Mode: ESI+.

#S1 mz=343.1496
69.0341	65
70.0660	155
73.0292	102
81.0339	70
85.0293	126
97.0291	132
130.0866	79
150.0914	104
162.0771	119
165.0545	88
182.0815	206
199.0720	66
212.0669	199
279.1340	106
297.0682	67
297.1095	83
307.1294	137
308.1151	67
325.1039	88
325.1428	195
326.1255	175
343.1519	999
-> Peaks explained: 326.1255 C15H20NO7+, 182.0815 C9H12NO3+, 70.0660 C4H8N+. Composition C15H23N2O7+; not identified further. (p = 0.99). Observed at 3.1 min.

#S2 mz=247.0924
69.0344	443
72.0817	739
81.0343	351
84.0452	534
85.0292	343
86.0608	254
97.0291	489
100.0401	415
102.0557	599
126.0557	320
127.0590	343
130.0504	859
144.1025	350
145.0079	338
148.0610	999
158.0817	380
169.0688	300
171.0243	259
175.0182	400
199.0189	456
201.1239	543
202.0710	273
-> Ion C9H15N2O6+, likely [M+H]+ of C9H14N2O6; structure open. Likely class: Carboxylic acids and derivatives. (p = 0.95). Observed at 3.1 min.

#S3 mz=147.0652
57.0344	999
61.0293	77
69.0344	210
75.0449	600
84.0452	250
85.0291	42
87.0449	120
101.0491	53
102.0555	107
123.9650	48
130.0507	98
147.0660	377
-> Composition C6H11O4+; not identified further. (p = 1.00). Observed at 3.1 min.

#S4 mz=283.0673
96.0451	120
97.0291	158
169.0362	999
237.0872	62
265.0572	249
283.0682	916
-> Ion C10H11N4O6+, likely [M+H]+ of C10H10N4O6; structure open. (p = 0.84). Observed at 3.2 min.

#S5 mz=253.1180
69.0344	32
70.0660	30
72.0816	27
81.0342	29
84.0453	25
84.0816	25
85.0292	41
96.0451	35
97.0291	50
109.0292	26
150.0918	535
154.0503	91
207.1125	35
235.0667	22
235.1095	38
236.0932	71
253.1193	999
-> Composition C12H17N2O4+; not identified further. (p = 0.99). Observed at 3.2 min.

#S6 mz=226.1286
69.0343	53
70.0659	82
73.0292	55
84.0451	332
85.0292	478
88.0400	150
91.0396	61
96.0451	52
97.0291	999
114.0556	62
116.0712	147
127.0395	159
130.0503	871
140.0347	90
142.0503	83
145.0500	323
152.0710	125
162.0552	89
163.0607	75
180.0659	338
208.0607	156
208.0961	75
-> Composition C8H20NO6+; not identified further. (p = 0.98). Observed at 3.2 min.

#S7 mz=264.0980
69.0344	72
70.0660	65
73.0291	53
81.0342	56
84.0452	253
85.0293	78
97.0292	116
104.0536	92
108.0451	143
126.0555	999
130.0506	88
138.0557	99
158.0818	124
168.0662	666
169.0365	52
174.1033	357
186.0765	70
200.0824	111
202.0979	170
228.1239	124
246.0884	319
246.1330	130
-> Tentative composition C12H14N3O4+. (p = 0.82). Observed at 3.2 min.

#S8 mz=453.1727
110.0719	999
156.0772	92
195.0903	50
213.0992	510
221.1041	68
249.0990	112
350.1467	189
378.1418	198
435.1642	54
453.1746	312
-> Ion C18H25N6O8+, likely [M+H]+ of C18H24N6O8; structure open. Likely class: Polypeptides. (p = 0.93). Observed at 3.2 min.
Ranked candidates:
- O=C(O)CCC(NC(=O)C1CCC(=O)N1)C(=O)NC(Cc1cnc[nH]1)C(=O)NCC(=O)O as [M+H]+ (in silico): 0.17
- NC(CCC(=O)O)C(=O)NC(CCC(=O)O)C(=O)NC(Cc1cnc[nH]1)C(=O)NCC(=O)O as [M+H-H2O]+ (in silico): 0.03
- none of these: 0.80

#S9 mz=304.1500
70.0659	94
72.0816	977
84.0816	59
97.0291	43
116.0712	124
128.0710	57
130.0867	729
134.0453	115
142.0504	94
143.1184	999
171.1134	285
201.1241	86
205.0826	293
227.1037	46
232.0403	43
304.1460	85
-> Ion C12H22N3O6+, likely [M+H]+ of C12H21N3O6; structure open. (p = 1.00). Observed at 3.2 min.

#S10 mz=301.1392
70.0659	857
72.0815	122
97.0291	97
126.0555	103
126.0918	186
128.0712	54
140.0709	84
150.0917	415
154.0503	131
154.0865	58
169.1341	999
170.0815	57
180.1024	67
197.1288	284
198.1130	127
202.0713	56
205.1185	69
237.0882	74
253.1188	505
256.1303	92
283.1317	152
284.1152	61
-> Composition C13H21N2O6+; not identified further. (p = 0.97). Observed at 3.2 min.

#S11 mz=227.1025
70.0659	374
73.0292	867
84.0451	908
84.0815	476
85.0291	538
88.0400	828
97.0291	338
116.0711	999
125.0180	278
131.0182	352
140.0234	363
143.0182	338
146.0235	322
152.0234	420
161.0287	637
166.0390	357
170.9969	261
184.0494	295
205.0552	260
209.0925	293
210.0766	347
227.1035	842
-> Composition C10H15N2O4+; not identified further. Likely class: Carboxylic acids and derivatives. May be an in-source fragment. (p = 0.99). Observed at 3.2 min.

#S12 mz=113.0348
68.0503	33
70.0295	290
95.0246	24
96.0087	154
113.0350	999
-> Composition C4H5N2O2+; not identified further. Likely class: Diazines. (p = 1.00). Observed at 3.2 min.

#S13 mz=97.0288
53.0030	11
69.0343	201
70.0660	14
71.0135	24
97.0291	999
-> Peaks explained: 71.0135 C3H3O2+, 69.0343 C4H5O+, 53.0030 C3HO+. Composition C5H5O2+; not identified further. (p = 0.98). Observed at 3.2 min.
Ranked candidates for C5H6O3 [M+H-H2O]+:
- 2-hydroxyethyl prop-2-ynoate, C#CC(=O)OCCO: 0.28
- 2,3-dihydro-1,4-dioxepin-5-one, O=C1C=COCCO1: 0.08
- ethenyl (E)-3-hydroxyprop-2-enoate, C=COC(=O)C=CO: 0.06
- 3-methylidene-1,4-dioxan-2-one, C=C1OCCOC1=O: 0.05
- methoxymethyl prop-2-ynoate, C#CC(=O)OCOC: 0.03
- none of these: 0.50

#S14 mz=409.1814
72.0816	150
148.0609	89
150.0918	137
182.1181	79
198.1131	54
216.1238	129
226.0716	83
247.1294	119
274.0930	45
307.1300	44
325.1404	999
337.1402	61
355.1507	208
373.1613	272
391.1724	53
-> Ion C16H29N2O10+, likely [M+H]+ of C16H28N2O10; structure open. Likely class: Carboxylic acids and derivatives. (p = 0.96). Observed at 3.3 min.
Ranked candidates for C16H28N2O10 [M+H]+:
- N-(1-deoxyfructos-1-yl)-valyl-glutamate, CC(C)C(NCC1(O)OCC(O)C(O)C1O)C(=O)NC(CCC(=O)O)C(=O)O: 0.11
- N-(1-deoxyfructos-1-yl)-isoleucyl-aspartate, CCC(C)C(NCC1(O)OCC(O)C(O)C1O)C(=O)NC(CC(=O)O)C(=O)O: 0.03
- CC(C)C(NCC(=O)C(O)C(O)C(O)CO)C(=O)NC(CCC(=O)O)C(=O)O (in silico): 0.03
- none of these: 0.83

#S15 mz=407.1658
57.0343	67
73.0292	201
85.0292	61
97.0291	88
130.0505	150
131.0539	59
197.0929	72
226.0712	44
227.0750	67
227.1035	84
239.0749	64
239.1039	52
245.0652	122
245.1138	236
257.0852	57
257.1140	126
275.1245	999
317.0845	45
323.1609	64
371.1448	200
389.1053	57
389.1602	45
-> Fragment formulas: 275.1245 C11H19N2O6+, 257.1140 C11H17N2O5+, 245.1138 C10H17N2O5+, 130.0505 C5H8NO3+, 97.0291 C5H5O2+, 73.0292 C3H5O2+. Ion C16H27N2O10+, likely [M+H]+ of C16H26N2O10; structure open. (p = 0.97). Observed at 3.3 min.

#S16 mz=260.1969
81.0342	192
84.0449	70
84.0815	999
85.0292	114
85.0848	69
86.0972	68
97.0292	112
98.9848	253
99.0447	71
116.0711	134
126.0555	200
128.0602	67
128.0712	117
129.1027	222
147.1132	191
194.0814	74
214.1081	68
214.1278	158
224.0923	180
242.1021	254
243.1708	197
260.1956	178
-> Ion C12H26N3O3+, likely [M+H]+ of C12H25N3O3; structure open. Likely class: Carboxylic acids and derivatives. (p = 0.98). Observed at 3.3 min.

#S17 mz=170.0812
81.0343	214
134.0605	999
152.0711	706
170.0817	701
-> Composition C8H12NO3+; not identified further. Likely class: Pyridines and derivatives. (p = 1.00). Observed at 3.3 min.

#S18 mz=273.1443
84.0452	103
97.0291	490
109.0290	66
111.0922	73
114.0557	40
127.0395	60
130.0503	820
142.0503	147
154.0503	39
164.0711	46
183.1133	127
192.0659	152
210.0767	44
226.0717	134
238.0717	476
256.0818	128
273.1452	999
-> Composition C12H21N2O5+; not identified further. Another ion of the same compound would help confirm this. (p = 0.90). Observed at 3.3 min.

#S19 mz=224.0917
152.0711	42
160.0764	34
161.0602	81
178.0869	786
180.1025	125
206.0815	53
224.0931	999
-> Composition C11H14NO4+; not identified further. (p = 1.00). Observed at 3.3 min.

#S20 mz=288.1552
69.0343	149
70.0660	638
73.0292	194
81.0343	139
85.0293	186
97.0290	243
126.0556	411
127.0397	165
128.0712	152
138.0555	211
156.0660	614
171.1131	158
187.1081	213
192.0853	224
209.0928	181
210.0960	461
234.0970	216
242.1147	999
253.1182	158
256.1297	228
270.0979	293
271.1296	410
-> Ion C12H22N3O5+, likely [M+H]+ of C12H21N3O5; structure open. (p = 0.98). Observed at 3.3 min.

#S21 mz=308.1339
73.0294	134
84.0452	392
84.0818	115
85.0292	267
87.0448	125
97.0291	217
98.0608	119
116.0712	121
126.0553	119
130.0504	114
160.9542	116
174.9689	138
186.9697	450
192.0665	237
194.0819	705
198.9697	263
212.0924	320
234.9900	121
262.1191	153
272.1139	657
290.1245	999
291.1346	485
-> Fragment formulas: 290.1245 C12H20NO7+, 272.1139 C12H18NO6+, 194.0819 C10H12NO3+, 84.0452 C4H6NO+. Ion C12H22NO8+, likely [M+H]+ of C12H21NO8; structure open. (p = 0.90). Observed at 3.3 min.

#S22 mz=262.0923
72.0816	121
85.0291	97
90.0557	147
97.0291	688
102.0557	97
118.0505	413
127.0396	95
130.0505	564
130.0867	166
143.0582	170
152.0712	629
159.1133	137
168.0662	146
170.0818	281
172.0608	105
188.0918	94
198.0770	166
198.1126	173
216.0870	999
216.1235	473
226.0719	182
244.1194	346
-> Assigned ions: 216.0870 C9H14NO5+, 152.0712 C8H10NO2+, 97.0291 C5H5O2+. Composition C10H16NO7+; not identified further. (p = 1.00). Observed at 3.3 min.

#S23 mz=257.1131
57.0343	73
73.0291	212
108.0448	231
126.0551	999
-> Composition C11H17N2O5+; not identified further. (p = 0.99). Observed at 3.3 min.

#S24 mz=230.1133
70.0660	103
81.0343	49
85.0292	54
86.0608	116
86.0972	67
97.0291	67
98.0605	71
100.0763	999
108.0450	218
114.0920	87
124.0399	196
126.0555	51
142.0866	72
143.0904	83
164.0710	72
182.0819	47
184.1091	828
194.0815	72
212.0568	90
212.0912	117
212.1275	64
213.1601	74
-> Peaks explained: 184.1091 C8H14N3O2+, 124.0399 C6H6NO2+, 108.0450 C6H6NO+, 100.0763 C5H10NO+, 86.0608 C4H8NO+, 70.0660 C4H8N+. Composition C9H16N3O4+; not identified further. (p = 0.96). Observed at 3.3 min.

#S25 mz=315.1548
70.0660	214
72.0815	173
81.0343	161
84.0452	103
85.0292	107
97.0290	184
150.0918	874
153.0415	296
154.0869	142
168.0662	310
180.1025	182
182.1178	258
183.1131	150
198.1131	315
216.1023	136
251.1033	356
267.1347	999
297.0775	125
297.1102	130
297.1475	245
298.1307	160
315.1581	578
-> Fragment formulas: 267.1347 C13H19N2O4+, 251.1033 C12H15N2O4+, 198.1131 C10H16NO3+, 182.1178 C10H16NO2+, 168.0662 C8H10NO3+, 150.0918 C9H12NO+. Tentative composition C14H23N2O6+. (p = 0.56). Observed at 3.4 min.

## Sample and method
Source given for the study: cereal vinegar sediment (food)
Acquired on: Q Exactive HF-X
Study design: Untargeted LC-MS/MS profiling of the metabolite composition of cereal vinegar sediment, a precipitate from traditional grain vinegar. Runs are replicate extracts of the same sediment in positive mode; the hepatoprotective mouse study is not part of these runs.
Method: positive mode, HSS T3, Q Exactive HF-X
Material: cereal vinegar sediment
Extract: 80% methanol
Project: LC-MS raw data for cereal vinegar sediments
